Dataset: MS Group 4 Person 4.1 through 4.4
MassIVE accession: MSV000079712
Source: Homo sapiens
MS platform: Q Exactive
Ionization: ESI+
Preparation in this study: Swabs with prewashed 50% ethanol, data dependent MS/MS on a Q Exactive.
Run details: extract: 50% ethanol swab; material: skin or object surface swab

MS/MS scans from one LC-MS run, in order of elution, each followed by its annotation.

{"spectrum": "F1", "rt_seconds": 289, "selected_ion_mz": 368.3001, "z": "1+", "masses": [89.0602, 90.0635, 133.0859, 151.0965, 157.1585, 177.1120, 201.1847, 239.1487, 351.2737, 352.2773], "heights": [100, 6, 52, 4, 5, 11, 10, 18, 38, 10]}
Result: Likely formula C18H38O6 ([M+NH4]+, ion C18H42NO6+). (p = 0.96).
Ranked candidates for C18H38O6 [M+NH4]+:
0.29 3,6,9,12,15-Pentaoxatricosan-1-ol, CCCCCCCCOCCOCCOCCOCCOCCO
0.11 CCC(C)CCCCOCCOCCOCCOCCOCCO
0.60 other
Peaks:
m/z 89.0602 C4H9O2+
m/z 151.0965 C6H15O4+
m/z 157.1585 C10H21O+
m/z 201.1847 C12H25O2+
m/z 239.1487 C10H23O6+
m/z 351.2737 C18H39O6+ (NH3 lost)

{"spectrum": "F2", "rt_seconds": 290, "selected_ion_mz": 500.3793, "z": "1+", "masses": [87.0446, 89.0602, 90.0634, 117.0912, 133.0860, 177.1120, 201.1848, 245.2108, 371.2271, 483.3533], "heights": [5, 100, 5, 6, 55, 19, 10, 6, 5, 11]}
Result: Likely formula C24H50O9 ([M+NH4]+, ion C24H54NO9+). (p = 0.99).
Ranked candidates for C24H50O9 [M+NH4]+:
0.47 CCCCCCCCOCCOCCOCCOCCOCCOCCOCCOCCO
0.05 CCCCC(CC)COCCOCCOCCOCCOCCOCCOCCOCCO
0.48 other
Peaks:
m/z 87.0446 C4H7O2+
m/z 89.0602 C4H9O2+
m/z 117.0912 C6H13O2+
m/z 201.1848 C12H25O2+
m/z 245.2108 C14H29O3+
m/z 371.2271 C16H35O9+
m/z 483.3533 C24H51O9+ (NH3 lost)

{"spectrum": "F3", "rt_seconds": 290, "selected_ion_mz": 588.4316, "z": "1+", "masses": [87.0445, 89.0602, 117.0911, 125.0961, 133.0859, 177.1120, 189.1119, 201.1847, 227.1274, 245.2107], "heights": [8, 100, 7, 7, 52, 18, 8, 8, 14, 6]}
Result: Likely formula C28H58O11 ([M+NH4]+, ion C28H62NO11+). (p = 0.99).
Ranked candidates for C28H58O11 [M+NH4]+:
0.44 CCCCCCCCOCCOCCOCCOCCOCCOCCOCCOCCOCCOCCO
0.56 other
Peaks:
m/z 87.0445 C4H7O2+
m/z 89.0602 C4H9O2+
m/z 117.0911 C6H13O2+
m/z 125.0961 C8H13O+
m/z 189.1119 C9H17O4+
m/z 201.1847 C12H25O2+
m/z 227.1274 C12H19O4+
m/z 245.2107 C14H29O3+

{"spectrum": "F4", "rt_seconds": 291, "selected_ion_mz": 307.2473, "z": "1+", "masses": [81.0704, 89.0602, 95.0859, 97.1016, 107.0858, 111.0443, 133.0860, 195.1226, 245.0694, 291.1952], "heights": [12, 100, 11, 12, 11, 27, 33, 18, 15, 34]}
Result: Likely formula C16H34O5 ([M+H]+, ion C16H35O5+). (p = 0.96).
Ranked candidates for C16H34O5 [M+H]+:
0.34 CCCCCCCCOCCOCCOCCOCCO
0.66 other
Peaks:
m/z 81.0704 C6H9+
m/z 89.0602 C4H9O2+
m/z 95.0859 C7H11+
m/z 97.1016 C7H13+
m/z 107.0858 C8H11+
m/z 111.0443 C6H7O2+
m/z 195.1226 C8H19O5+

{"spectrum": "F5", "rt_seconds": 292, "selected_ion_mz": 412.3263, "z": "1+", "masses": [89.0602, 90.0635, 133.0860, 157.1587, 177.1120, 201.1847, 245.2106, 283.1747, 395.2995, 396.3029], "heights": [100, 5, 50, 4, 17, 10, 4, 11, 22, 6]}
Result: Likely formula C20H42O7 ([M+NH4]+, ion C20H46NO7+). (p = 1.00).
Ranked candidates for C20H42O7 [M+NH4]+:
0.38 CCCCCCCCOCCOCCOCCOCCOCCOCCO
0.04 CCCCC(CC)COCCOCCOCCOCCOCCOCCO
0.58 other
Peaks:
m/z 89.0602 C4H9O2+
m/z 157.1587 C10H21O+
m/z 201.1847 C12H25O2+
m/z 283.1747 C12H27O7+
m/z 395.2995 C20H43O7+ (NH3 lost)

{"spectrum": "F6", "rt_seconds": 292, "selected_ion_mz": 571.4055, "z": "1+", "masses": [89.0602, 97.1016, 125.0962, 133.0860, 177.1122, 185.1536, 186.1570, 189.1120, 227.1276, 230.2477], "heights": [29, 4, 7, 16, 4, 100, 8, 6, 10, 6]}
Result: Composition C28H59O11+; not identified further. Another ion of the same compound would help confirm this. (p = 0.92).
Peaks:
m/z 89.0602 C4H9O2+
m/z 97.1016 C7H13+
m/z 125.0962 C8H13O+
m/z 185.1536 C11H21O2+
m/z 189.1120 C9H17O4+
m/z 227.1276 C12H19O4+

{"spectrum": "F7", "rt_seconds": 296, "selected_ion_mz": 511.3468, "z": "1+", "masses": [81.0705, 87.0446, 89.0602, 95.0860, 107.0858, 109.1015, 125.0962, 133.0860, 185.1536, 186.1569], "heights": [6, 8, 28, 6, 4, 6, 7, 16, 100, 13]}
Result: Composition C25H51O10+; not identified further. (p = 0.99).
Peaks:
m/z 81.0705 C6H9+
m/z 87.0446 C4H7O2+
m/z 89.0602 C4H9O2+
m/z 95.0860 C7H11+
m/z 107.0858 C8H11+
m/z 109.1015 C8H13+
m/z 125.0962 C8H13O+
m/z 185.1536 C11H21O2+

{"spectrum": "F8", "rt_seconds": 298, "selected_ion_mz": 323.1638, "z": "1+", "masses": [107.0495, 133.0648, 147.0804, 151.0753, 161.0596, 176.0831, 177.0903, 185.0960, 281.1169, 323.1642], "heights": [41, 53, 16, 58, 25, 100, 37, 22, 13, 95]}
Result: Level 4: C21H23O3+.
Peaks:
m/z 107.0495 C7H7O+
m/z 133.0648 C9H9O+
m/z 147.0804 C10H11O+
m/z 151.0753 C9H11O2+
m/z 161.0596 C10H9O2+
m/z 176.0831 C11H12O2+•
m/z 177.0903 C11H13O2+
m/z 185.0960 C13H13O+
m/z 281.1169 C18H17O3+ (C3H6 lost)
m/z 323.1642 C21H23O3+ precursor

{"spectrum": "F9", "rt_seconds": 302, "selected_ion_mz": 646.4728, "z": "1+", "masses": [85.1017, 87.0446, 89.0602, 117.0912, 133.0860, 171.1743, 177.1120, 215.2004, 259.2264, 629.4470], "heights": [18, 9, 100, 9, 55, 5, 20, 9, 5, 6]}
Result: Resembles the [M+NH4]+ spectrum of Polidocanol (CCCCCCCCCCCCOCCOCCOCCOCCOCCOCCOCCOCCOCCO, m/z 600.4681); the precursor differs by +CH2O2. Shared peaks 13, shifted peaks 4. Likely C31H64O12, observed as [M+NH4]+. The scaffold is a hypothesis.
Peaks:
m/z 85.1017 C6H13+
m/z 87.0446 C4H7O2+
m/z 89.0602 C4H9O2+
m/z 117.0912 C6H13O2+
m/z 215.2004 C13H27O2+
m/z 259.2264 C15H31O3+
m/z 629.4470 C31H65O12+ (NH3 lost)

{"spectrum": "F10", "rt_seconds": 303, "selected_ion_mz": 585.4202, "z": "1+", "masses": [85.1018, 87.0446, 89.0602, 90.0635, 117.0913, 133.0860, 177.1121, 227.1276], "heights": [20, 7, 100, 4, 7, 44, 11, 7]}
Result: Likely formula C29H60O11 ([M+H]+, ion C29H61O11+). Likely class: Organooxygen compounds. (p = 0.95).
Ranked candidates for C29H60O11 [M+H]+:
0.49 CCCCCCCCCOCCOCCOCCOCCOCCOCCOCCOCCOCCOCCO
0.51 other
Peaks:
m/z 85.1018 C6H13+
m/z 87.0446 C4H7O2+
m/z 89.0602 C4H9O2+
m/z 117.0913 C6H13O2+
m/z 227.1276 C12H19O4+

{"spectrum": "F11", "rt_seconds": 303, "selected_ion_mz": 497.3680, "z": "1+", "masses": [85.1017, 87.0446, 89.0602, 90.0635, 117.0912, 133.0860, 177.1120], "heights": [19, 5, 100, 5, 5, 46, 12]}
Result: Composition C25H53O9+; not identified further. Likely class: Organooxygen compounds. (p = 0.99).
Peaks:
m/z 85.1017 C6H13+
m/z 87.0446 C4H7O2+
m/z 89.0602 C4H9O2+
m/z 117.0912 C6H13O2+

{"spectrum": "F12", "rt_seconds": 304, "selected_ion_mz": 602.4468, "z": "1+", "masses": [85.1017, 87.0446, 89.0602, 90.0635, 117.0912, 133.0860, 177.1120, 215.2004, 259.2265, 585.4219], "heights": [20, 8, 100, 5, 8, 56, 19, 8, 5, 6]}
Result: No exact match. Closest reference: Polidocanol, CCCCCCCCCCCCOCCOCCOCCOCCOCCOCCOCCOCCOCCO ([M+NH4]+ 600.4681), shifted by +1.9793 (+O -CH2). (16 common, 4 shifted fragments) That gives C29H60O11 ([M+NH4]+). The formula is firmer than the structure.
Peaks:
m/z 85.1017 C6H13+
m/z 87.0446 C4H7O2+
m/z 89.0602 C4H9O2+
m/z 117.0912 C6H13O2+
m/z 215.2004 C13H27O2+
m/z 259.2265 C15H31O3+
m/z 585.4219 C29H61O11+ (NH3 lost)

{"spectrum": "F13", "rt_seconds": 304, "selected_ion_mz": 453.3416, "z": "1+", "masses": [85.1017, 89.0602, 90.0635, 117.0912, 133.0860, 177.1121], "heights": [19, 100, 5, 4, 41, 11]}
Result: Composition C23H49O8+; not identified further. (p = 0.98).
Peaks:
m/z 85.1017 C6H13+
m/z 89.0602 C4H9O2+
m/z 117.0912 C6H13O2+

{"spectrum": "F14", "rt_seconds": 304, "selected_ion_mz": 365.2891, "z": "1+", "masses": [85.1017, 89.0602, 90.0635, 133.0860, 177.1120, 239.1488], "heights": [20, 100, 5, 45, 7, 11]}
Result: Likely formula C19H40O6 ([M+H]+, ion C19H41O6+). Likely class: Organooxygen compounds. (p = 0.99).
Ranked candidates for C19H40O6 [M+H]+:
0.44 3,6,9,12,15-Pentaoxatetracosan-1-ol, CCCCCCCCCOCCOCCOCCOCCOCCO
0.06 CCCCCC(C)CCOCCOCCOCCOCCOCCO
0.04 CCCCCCC(C)COCCOCCOCCOCCOCCO
0.04 CC(C)CCCCCCOCCOCCOCCOCCOCCO
0.03 CCC(C)CCCCCOCCOCCOCCOCCOCCO
0.39 other
Peaks:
m/z 85.1017 C6H13+
m/z 89.0602 C4H9O2+
m/z 239.1488 C10H23O6+

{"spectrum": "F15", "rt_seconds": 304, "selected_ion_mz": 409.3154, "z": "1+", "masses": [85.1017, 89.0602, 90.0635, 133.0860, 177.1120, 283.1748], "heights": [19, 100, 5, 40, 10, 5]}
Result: Likely formula C21H44O7 ([M+H]+, ion C21H45O7+). (p = 0.99).
Ranked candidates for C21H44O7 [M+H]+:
0.49 CCCCCCCCCOCCOCCOCCOCCOCCOCCO
0.51 other
Peaks:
m/z 85.1017 C6H13+
m/z 89.0602 C4H9O2+
m/z 283.1748 C12H27O7+

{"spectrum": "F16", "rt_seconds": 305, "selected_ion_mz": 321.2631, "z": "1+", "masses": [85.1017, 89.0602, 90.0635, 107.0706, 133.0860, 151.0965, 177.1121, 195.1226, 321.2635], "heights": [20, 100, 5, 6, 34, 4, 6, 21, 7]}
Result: Likely formula C17H36O5 ([M+H]+, ion C17H37O5+). Likely class: Organooxygen compounds. (p = 1.00).
Ranked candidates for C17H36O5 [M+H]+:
0.49 2-[2-[2-(2-nonoxyethoxy)ethoxy]ethoxy]ethanol, CCCCCCCCCOCCOCCOCCOCCO
0.04 2-[2-[2-[2-(7-methyloctoxy)ethoxy]ethoxy]ethoxy]ethanol, CC(C)CCCCCCOCCOCCOCCOCCO
0.04 2-[2-[2-[2-(2-methyloctoxy)ethoxy]ethoxy]ethoxy]ethanol, CCCCCCC(C)COCCOCCOCCOCCO
0.04 2-[2-[2-[2-(3-methyloctoxy)ethoxy]ethoxy]ethoxy]ethanol, CCCCCC(C)CCOCCOCCOCCOCCO
0.03 2-[2-[2-[2-(6-methyloctoxy)ethoxy]ethoxy]ethoxy]ethanol, CCC(C)CCCCCOCCOCCOCCOCCO
0.36 other
Peaks:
m/z 85.1017 C6H13+
m/z 107.0706 C4H11O3+
m/z 151.0965 C6H15O4+
m/z 195.1226 C8H19O5+
m/z 321.2635 C17H37O5+ precursor

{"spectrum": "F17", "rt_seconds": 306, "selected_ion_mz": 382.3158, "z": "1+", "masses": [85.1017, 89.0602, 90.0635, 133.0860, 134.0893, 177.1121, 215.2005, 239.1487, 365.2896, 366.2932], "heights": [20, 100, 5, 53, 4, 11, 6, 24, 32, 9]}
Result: Likely formula C19H40O6 ([M+NH4]+, ion C19H44NO6+). (p = 1.00).
Ranked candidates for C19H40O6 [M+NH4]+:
0.30 3,6,9,12,15-Pentaoxatetracosan-1-ol, CCCCCCCCCOCCOCCOCCOCCOCCO
0.05 CC(C)CCCCCCOCCOCCOCCOCCOCCO
0.03 CCCCCC(C)CCOCCOCCOCCOCCOCCO
0.62 other
Peaks:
m/z 85.1017 C6H13+
m/z 89.0602 C4H9O2+
m/z 239.1487 C10H23O6+
m/z 365.2896 C19H41O6+ (NH3 lost)

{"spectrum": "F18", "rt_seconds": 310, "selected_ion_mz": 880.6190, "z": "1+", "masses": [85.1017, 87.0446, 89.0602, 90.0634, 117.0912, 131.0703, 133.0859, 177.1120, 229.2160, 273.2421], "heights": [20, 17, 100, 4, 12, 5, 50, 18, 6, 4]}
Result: Likely formula C42H86O17 ([M+NH4]+, ion C42H90NO17+). Likely class: Organooxygen compounds. (p = 0.95).
Ranked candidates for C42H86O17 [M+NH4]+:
0.30 CCCCCCCCCCOCCOCCOCCOCCOCCOCCOCCOCCOCCOCCOCCOCCOCCOCCOCCOCCO
0.70 other
Peaks:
m/z 85.1017 C6H13+
m/z 87.0446 C4H7O2+
m/z 89.0602 C4H9O2+
m/z 117.0912 C6H13O2+
m/z 131.0703 C6H11O3+
m/z 229.2160 C14H29O2+
m/z 273.2421 C16H33O3+

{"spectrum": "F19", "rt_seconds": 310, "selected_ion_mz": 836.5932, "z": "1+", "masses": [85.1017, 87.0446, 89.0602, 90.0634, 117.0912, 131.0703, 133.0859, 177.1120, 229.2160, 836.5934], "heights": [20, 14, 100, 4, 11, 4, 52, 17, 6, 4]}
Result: Likely formula C40H82O16 ([M+NH4]+, ion C40H86NO16+). Likely class: Organooxygen compounds. (p = 0.99).
Ranked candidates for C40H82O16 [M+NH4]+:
0.43 CCCCCCCCCCOCCOCCOCCOCCOCCOCCOCCOCCOCCOCCOCCOCCOCCOCCOCCO
0.57 other
Peaks:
m/z 85.1017 C6H13+
m/z 87.0446 C4H7O2+
m/z 89.0602 C4H9O2+
m/z 117.0912 C6H13O2+
m/z 131.0703 C6H11O3+
m/z 229.2160 C14H29O2+
m/z 836.5934 C40H86NO16+ precursor

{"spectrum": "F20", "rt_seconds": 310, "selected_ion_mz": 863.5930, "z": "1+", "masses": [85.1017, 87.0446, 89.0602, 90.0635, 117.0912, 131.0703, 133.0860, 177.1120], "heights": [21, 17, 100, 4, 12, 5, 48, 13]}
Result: Composition C42H87O17+; not identified further. Another ion of the same compound would help confirm this. (p = 0.92).
Peaks:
m/z 85.1017 C6H13+
m/z 87.0446 C4H7O2+
m/z 89.0602 C4H9O2+
m/z 117.0912 C6H13O2+
m/z 131.0703 C6H11O3+

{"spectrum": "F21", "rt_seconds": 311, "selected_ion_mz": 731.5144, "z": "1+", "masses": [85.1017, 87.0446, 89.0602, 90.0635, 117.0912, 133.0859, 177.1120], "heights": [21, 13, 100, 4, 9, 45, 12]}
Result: Composition C36H75O14+; not identified further. Another ion of the same compound would help confirm this. (p = 0.96).
Peaks:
m/z 85.1017 C6H13+
m/z 87.0446 C4H7O2+
m/z 89.0602 C4H9O2+
m/z 117.0912 C6H13O2+

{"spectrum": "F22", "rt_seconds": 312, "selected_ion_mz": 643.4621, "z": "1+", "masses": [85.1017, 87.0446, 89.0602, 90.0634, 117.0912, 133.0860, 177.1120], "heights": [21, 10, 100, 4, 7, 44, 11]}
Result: Composition C32H67O12+; not identified further. Likely class: Organooxygen compounds. (p = 0.98).
Peaks:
m/z 85.1017 C6H13+
m/z 87.0446 C4H7O2+
m/z 89.0602 C4H9O2+
m/z 117.0912 C6H13O2+

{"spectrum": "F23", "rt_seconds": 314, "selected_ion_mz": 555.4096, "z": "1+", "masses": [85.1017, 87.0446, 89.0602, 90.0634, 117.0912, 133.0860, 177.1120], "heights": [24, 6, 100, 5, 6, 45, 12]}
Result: Composition C28H59O10+; not identified further. (p = 1.00).
Peaks:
m/z 85.1017 C6H13+
m/z 87.0446 C4H7O2+
m/z 89.0602 C4H9O2+
m/z 117.0912 C6H13O2+

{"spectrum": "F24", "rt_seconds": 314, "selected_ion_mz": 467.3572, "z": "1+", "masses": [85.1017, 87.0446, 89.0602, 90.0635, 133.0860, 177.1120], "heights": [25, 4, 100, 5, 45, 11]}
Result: Composition C24H51O8+; not identified further. (p = 1.00).
Peaks:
m/z 85.1017 C6H13+
m/z 87.0446 C4H7O2+
m/z 89.0602 C4H9O2+

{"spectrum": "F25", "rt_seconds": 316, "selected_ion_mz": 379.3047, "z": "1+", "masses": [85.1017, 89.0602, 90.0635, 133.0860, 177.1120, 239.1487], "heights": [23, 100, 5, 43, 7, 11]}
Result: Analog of Laureth-5 (CCCCCCCCCCCCOCCOCCOCCOCCOCCO); mass difference -28.0313, -C2H4. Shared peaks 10, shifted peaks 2. That gives C20H42O6 ([M+H]+). Most simply C2H4 fewer (chain two carbons shorter), position undetermined. The formula is firmer than the structure.
Peaks:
m/z 85.1017 C6H13+
m/z 89.0602 C4H9O2+
m/z 239.1487 C10H23O6+

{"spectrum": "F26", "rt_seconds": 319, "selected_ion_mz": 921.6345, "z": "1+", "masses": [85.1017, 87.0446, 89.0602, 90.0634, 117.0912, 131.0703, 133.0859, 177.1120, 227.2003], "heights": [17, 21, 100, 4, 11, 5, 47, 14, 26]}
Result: Composition C45H93O18+; not identified further. (p = 0.93).
Peaks:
m/z 85.1017 C6H13+
m/z 87.0446 C4H7O2+
m/z 89.0602 C4H9O2+
m/z 117.0912 C6H13O2+
m/z 131.0703 C6H11O3+
m/z 227.2003 C14H27O2+

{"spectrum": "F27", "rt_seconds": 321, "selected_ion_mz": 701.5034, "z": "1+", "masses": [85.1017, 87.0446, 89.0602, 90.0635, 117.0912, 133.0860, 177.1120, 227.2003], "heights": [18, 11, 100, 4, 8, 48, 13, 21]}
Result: Composition C35H73O13+; not identified further. (p = 0.99).
Peaks:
m/z 85.1017 C6H13+
m/z 87.0446 C4H7O2+
m/z 89.0602 C4H9O2+
m/z 117.0912 C6H13O2+
m/z 227.2003 C14H27O2+

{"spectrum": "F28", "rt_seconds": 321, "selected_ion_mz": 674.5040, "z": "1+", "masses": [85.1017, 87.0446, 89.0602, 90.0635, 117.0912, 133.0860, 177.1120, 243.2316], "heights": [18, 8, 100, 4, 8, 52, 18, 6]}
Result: Likely formula C33H68O12 ([M+NH4]+, ion C33H72NO12+). Likely class: Organooxygen compounds. (p = 0.99).
Ranked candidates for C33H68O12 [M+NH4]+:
0.60 CCCCCCCCCCCOCCOCCOCCOCCOCCOCCOCCOCCOCCOCCOCCO
0.40 other
Peaks:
m/z 85.1017 C6H13+
m/z 87.0446 C4H7O2+
m/z 89.0602 C4H9O2+
m/z 117.0912 C6H13O2+
m/z 243.2316 C15H31O2+

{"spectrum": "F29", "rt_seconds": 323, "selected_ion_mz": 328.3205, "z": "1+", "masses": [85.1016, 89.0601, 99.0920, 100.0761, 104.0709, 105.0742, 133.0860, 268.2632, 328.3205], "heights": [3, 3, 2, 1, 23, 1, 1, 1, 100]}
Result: Composition C20H42NO2+; not identified further. (p = 0.99).
Ranked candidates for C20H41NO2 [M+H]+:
0.43 carboxymethyl-hexadecyl-dimethylazanium, CCCCCCCCCCCCCCCC[N+](C)(C)CC(=O)[O-]
0.57 other
Peaks:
m/z 85.1016 C6H13+
m/z 100.0761 C5H10NO+
m/z 104.0709 C4H10NO2+
m/z 268.2632 C17H34NO+ (C3H8O lost)
m/z 328.3205 C20H42NO2+ precursor

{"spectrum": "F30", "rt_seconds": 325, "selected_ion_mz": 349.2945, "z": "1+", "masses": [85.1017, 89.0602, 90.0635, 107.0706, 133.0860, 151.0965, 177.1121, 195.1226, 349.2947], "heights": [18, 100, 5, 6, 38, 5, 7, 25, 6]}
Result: Likely formula C19H40O5 ([M+H]+, ion C19H41O5+). (p = 0.99).
Ranked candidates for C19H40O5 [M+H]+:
0.43 2-[2-[2-(2-undecoxyethoxy)ethoxy]ethoxy]ethanol, CCCCCCCCCCCOCCOCCOCCOCCO
0.06 2-[2-[2-[2-(3-methyldecoxy)ethoxy]ethoxy]ethoxy]ethanol, CCCCCCCC(C)CCOCCOCCOCCOCCO
0.05 2-[2-[2-[2-(2-methyldecoxy)ethoxy]ethoxy]ethoxy]ethanol, CCCCCCCCC(C)COCCOCCOCCOCCO
0.04 2-[2-[2-[2-(9-methyldecoxy)ethoxy]ethoxy]ethoxy]ethanol, CC(C)CCCCCCCCOCCOCCOCCOCCO
0.03 2-[2-[2-[2-(4-methyldecoxy)ethoxy]ethoxy]ethoxy]ethanol, CCCCCCC(C)CCCOCCOCCOCCOCCO
0.39 other
Peaks:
m/z 85.1017 C6H13+
m/z 107.0706 C4H11O3+
m/z 151.0965 C6H15O4+
m/z 195.1226 C8H19O5+
m/z 349.2947 C19H41O5+ precursor
